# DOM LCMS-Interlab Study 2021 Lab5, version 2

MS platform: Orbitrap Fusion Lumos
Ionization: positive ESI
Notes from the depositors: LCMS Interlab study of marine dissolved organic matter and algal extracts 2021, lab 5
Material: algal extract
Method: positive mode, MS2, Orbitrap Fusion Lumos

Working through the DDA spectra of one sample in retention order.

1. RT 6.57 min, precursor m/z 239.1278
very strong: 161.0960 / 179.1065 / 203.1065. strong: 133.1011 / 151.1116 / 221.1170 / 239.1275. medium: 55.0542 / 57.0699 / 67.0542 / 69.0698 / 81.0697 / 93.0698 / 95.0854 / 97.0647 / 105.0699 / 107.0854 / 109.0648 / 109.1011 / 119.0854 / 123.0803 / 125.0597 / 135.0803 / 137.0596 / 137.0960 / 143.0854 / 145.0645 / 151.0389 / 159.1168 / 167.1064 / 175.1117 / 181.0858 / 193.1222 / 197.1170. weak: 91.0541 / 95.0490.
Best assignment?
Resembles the [M+H]+ spectrum of Methyl jasmonate (CCC=CCC1C(=O)CCC1CC(=O)OC, m/z 225.1485); the precursor differs by +O -H2. (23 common, 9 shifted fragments) Likely C13H18O4, observed as [M+H]+. The scaffold is a hypothesis.
Assigned peaks: 239.1275 C13H19O4+ precursor; 221.1170 C13H17O3+; 203.1065 C13H15O2+; 193.1222 C12H17O2+; 179.1065 C11H15O2+; 175.1117 C12H15O+; 161.0960 C11H13O+; 151.1116 C10H15O+; 151.0389 C8H7O3+; 145.0645 C10H9O+; 137.0960 C9H13O+; 137.0596 C8H9O2+; 135.0803 C9H11O+; 133.1011 C10H13+; 125.0597 C7H9O2+; 123.0803 C8H11O+; 119.0854 C9H11+; 109.1011 C8H13+; 109.0648 C7H9O+; 107.0854 C8H11+; 105.0699 C8H9+; 97.0647 C6H9O+; 95.0854 C7H11+; 95.0490 C6H7O+; 93.0698 C7H9+; 91.0541 C7H7+; 81.0697 C6H9+; 69.0698 C5H9+; 67.0542 C5H7+; 57.0699 C4H9+; 55.0542 C4H7+

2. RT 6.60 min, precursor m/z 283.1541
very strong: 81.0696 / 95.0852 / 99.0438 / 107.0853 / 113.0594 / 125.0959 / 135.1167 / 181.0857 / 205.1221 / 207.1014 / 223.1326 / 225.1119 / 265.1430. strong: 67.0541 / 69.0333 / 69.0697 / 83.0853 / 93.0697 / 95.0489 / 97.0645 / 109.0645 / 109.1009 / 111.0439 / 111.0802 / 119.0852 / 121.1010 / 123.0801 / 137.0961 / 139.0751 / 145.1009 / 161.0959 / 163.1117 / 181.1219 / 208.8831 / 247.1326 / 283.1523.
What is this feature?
Composition C15H23O5+; not identified further.
Assigned peaks: 283.1523 C15H23O5+ precursor; 265.1430 C15H21O4+; 247.1326 C15H19O3+; 225.1119 C12H17O4+; 223.1326 C13H19O3+; 207.1014 C12H15O3+; 205.1221 C13H17O2+; 181.1219 C11H17O2+; 181.0857 C10H13O3+; 163.1117 C11H15O+; 161.0959 C11H13O+; 145.1009 C11H13+; 139.0751 C8H11O2+; 137.0961 C9H13O+; 135.1167 C10H15+; 125.0959 C8H13O+; 123.0801 C8H11O+; 121.1010 C9H13+; 119.0852 C9H11+; 113.0594 C6H9O2+; 111.0802 C7H11O+; 111.0439 C6H7O2+; 109.1009 C8H13+; 109.0645 C7H9O+; 107.0853 C8H11+; 99.0438 C5H7O2+; 97.0645 C6H9O+; 95.0852 C7H11+; 95.0489 C6H7O+; 93.0697 C7H9+; 83.0853 C6H11+; 81.0696 C6H9+; 69.0697 C5H9+; 69.0333 C4H5O+; 67.0541 C5H7+

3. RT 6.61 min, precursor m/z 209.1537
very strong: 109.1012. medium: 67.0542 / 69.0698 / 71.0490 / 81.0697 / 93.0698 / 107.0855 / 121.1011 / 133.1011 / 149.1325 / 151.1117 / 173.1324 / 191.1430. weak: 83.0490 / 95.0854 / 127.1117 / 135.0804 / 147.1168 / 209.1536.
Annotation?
Composition C13H21O2+; not identified further.
Assigned peaks: 209.1536 C13H21O2+ precursor; 191.1430 C13H19O+; 173.1324 C13H17+; 151.1117 C10H15O+; 149.1325 C11H17+; 135.0804 C9H11O+; 133.1011 C10H13+; 127.1117 C8H15O+; 121.1011 C9H13+; 109.1012 C8H13+; 107.0855 C8H11+; 93.0698 C7H9+; 81.0697 C6H9+; 71.0490 C4H7O+; 69.0698 C5H9+; 67.0542 C5H7+

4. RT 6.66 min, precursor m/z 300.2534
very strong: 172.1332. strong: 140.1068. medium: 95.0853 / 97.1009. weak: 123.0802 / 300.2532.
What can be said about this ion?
Composition C17H34NO3+; not identified further.
Assigned peaks: 300.2532 C17H34NO3+ precursor; 172.1332 C9H18NO2+; 140.1068 C8H14NO+; 97.1009 C7H13+; 95.0853 C7H11+

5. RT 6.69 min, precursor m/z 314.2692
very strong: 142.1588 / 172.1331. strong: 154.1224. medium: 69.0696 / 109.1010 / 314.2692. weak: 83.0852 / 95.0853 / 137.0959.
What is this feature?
Composition C18H36NO3+; not identified further.
Assigned peaks: 314.2692 C18H36NO3+ precursor; 172.1331 C9H18NO2+; 154.1224 C9H16NO+; 142.1588 C9H20N+; 109.1010 C8H13+; 69.0696 C5H9+

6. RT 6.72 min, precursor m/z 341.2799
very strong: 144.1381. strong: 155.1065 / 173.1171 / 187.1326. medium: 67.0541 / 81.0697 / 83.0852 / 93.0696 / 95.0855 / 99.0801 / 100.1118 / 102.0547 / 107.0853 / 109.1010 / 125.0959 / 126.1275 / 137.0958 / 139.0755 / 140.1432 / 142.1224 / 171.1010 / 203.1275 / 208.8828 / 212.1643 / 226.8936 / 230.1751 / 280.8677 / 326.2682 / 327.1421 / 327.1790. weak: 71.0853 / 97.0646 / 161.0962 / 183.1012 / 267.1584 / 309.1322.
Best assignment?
Composition C19H37N2O3+; not identified further. This ion alone may not settle the call.
Assigned peaks: 230.1751 C12H24NO3+; 212.1643 C12H22NO2+; 187.1326 C10H19O3+; 183.1012 C10H15O3+; 173.1171 C9H17O3+; 171.1010 C9H15O3+; 161.0962 C11H13O+; 155.1065 C9H15O2+; 144.1381 C8H18NO+; 142.1224 C8H16NO+; 140.1432 C9H18N+; 139.0755 C8H11O2+; 137.0958 C9H13O+; 126.1275 C8H16N+; 125.0959 C8H13O+; 109.1010 C8H13+; 107.0853 C8H11+; 102.0547 C4H8NO2+; 100.1118 C6H14N+; 99.0801 C6H11O+; 97.0646 C6H9O+; 95.0855 C7H11+; 93.0696 C7H9+; 83.0852 C6H11+; 81.0697 C6H9+; 71.0853 C5H11+; 67.0541 C5H7+

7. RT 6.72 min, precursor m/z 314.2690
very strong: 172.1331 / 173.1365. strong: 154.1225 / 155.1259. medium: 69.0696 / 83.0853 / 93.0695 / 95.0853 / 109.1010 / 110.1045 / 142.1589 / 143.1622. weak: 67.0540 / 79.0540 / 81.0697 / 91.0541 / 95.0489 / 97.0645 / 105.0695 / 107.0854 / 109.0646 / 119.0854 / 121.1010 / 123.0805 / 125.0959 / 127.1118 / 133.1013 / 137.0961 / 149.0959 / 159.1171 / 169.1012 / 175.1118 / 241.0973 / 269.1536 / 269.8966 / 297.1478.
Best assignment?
Composition C18H36NO3+; not identified further.
Assigned peaks: 172.1331 C9H18NO2+; 154.1225 C9H16NO+; 142.1589 C9H20N+; 137.0961 C9H13O+; 125.0959 C8H13O+; 119.0854 C9H11+; 109.1010 C8H13+; 107.0854 C8H11+; 95.0853 C7H11+; 93.0695 C7H9+; 83.0853 C6H11+; 81.0697 C6H9+; 69.0696 C5H9+; 67.0540 C5H7+

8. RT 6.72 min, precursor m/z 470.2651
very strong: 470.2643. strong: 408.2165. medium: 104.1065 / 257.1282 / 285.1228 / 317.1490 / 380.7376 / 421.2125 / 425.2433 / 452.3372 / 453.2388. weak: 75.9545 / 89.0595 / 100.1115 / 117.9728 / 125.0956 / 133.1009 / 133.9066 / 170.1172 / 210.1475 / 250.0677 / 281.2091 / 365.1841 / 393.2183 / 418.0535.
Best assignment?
Composition C26H36N3O5+; not identified further.
Assigned peaks: 470.2643 C26H36N3O5+ precursor; 425.2433 C25H33N2O4+; 408.2165 C25H30NO4+; 365.1841 C22H25N2O3+; 317.1490 C17H21N2O4+; 285.1228 C16H17N2O3+; 281.2091 C15H27N3O2+•; 257.1282 C15H17N2O2+; 210.1475 C12H20NO2+; 170.1172 C9H16NO2+; 133.1009 C10H13+; 125.0956 C8H13O+; 104.1065 C5H14NO+; 100.1115 C6H14N+

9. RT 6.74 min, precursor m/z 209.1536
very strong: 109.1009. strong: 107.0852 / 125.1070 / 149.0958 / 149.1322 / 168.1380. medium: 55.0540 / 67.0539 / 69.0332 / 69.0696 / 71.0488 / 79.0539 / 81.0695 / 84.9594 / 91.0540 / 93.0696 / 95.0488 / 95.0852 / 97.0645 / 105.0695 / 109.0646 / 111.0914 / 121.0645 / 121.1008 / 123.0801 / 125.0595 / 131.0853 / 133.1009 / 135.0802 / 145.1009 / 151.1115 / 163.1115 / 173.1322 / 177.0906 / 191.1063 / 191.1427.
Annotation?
Composition C13H21O2+; not identified further.
Assigned peaks: 191.1427 C13H19O+; 173.1322 C13H17+; 163.1115 C11H15O+; 151.1115 C10H15O+; 149.1322 C11H17+; 149.0958 C10H13O+; 145.1009 C11H13+; 135.0802 C9H11O+; 133.1009 C10H13+; 131.0853 C10H11+; 125.0595 C7H9O2+; 123.0801 C8H11O+; 121.1008 C9H13+; 121.0645 C8H9O+; 109.1009 C8H13+; 109.0646 C7H9O+; 107.0852 C8H11+; 105.0695 C8H9+; 97.0645 C6H9O+; 95.0852 C7H11+; 95.0488 C6H7O+; 93.0696 C7H9+; 91.0540 C7H7+; 81.0695 C6H9+; 79.0539 C6H7+; 71.0488 C4H7O+; 69.0696 C5H9+; 69.0332 C4H5O+; 67.0539 C5H7+; 55.0540 C4H7+

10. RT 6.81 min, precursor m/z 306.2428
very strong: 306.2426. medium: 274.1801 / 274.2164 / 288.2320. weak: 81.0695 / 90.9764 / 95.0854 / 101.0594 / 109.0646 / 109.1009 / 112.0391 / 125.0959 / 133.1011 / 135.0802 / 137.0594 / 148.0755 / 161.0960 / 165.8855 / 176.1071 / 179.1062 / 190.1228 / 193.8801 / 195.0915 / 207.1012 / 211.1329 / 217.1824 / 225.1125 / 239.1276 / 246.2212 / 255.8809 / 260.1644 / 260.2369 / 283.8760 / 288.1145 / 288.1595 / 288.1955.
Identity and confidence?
Composition C19H32NO2+; not identified further.
Assigned peaks: 306.2426 C19H32NO2+ precursor; 288.2320 C19H30NO+; 274.2164 C18H28NO+; 260.2369 C18H30N+; 246.2212 C17H28N+; 190.1228 C12H16NO+; 179.1062 C11H15O2+; 176.1071 C11H14NO+; 161.0960 C11H13O+; 148.0755 C9H10NO+; 137.0594 C8H9O2+; 135.0802 C9H11O+; 133.1011 C10H13+; 125.0959 C8H13O+; 112.0391 C5H6NO2+; 109.1009 C8H13+; 109.0646 C7H9O+; 101.0594 C5H9O2+; 95.0854 C7H11+; 81.0695 C6H9+

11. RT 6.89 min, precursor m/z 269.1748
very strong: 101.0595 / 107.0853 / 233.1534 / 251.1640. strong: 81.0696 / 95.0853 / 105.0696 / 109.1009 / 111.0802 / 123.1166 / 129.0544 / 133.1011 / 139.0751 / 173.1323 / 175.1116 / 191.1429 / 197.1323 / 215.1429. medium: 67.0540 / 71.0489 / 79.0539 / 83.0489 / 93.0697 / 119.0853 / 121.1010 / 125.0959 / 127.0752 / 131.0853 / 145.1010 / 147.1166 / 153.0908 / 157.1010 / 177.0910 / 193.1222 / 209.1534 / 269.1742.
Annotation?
Composition C15H25O4+; not identified further.
Assigned peaks: 269.1742 C15H25O4+ precursor; 251.1640 C15H23O3+; 233.1534 C15H21O2+; 215.1429 C15H19O+; 209.1534 C13H21O2+; 197.1323 C15H17+; 193.1222 C12H17O2+; 191.1429 C13H19O+; 175.1116 C12H15O+; 173.1323 C13H17+; 157.1010 C12H13+; 153.0908 C9H13O2+; 147.1166 C11H15+; 145.1010 C11H13+; 139.0751 C8H11O2+; 133.1011 C10H13+; 131.0853 C10H11+; 129.0544 C6H9O3+; 127.0752 C7H11O2+; 125.0959 C8H13O+; 123.1166 C9H15+; 121.1010 C9H13+; 119.0853 C9H11+; 111.0802 C7H11O+; 109.1009 C8H13+; 107.0853 C8H11+; 105.0696 C8H9+; 101.0595 C5H9O2+; 95.0853 C7H11+; 93.0697 C7H9+; 83.0489 C5H7O+; 81.0696 C6H9+; 79.0539 C6H7+; 71.0489 C4H7O+; 67.0540 C5H7+

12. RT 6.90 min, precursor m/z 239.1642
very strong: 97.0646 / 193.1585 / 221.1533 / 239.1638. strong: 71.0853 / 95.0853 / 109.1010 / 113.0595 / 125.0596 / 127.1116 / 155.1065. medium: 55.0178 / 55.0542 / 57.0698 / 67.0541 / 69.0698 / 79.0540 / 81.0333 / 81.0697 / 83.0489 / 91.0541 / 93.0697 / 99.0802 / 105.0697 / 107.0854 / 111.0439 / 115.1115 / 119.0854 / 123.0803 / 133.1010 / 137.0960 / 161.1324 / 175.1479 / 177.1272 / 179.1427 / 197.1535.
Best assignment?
Composition C14H23O3+; not identified further.
Assigned peaks: 239.1638 C14H23O3+ precursor; 221.1533 C14H21O2+; 197.1535 C12H21O2+; 193.1585 C13H21O+; 179.1427 C12H19O+; 177.1272 C12H17O+; 175.1479 C13H19+; 161.1324 C12H17+; 155.1065 C9H15O2+; 137.0960 C9H13O+; 133.1010 C10H13+; 127.1116 C8H15O+; 125.0596 C7H9O2+; 123.0803 C8H11O+; 119.0854 C9H11+; 115.1115 C7H15O+; 113.0595 C6H9O2+; 111.0439 C6H7O2+; 109.1010 C8H13+; 107.0854 C8H11+; 105.0697 C8H9+; 99.0802 C6H11O+; 97.0646 C6H9O+; 95.0853 C7H11+; 93.0697 C7H9+; 91.0541 C7H7+; 83.0489 C5H7O+; 81.0697 C6H9+; 81.0333 C5H5O+; 79.0540 C6H7+; 71.0853 C5H11+; 69.0698 C5H9+; 67.0541 C5H7+; 57.0698 C4H9+; 55.0542 C4H7+; 55.0178 C3H3O+
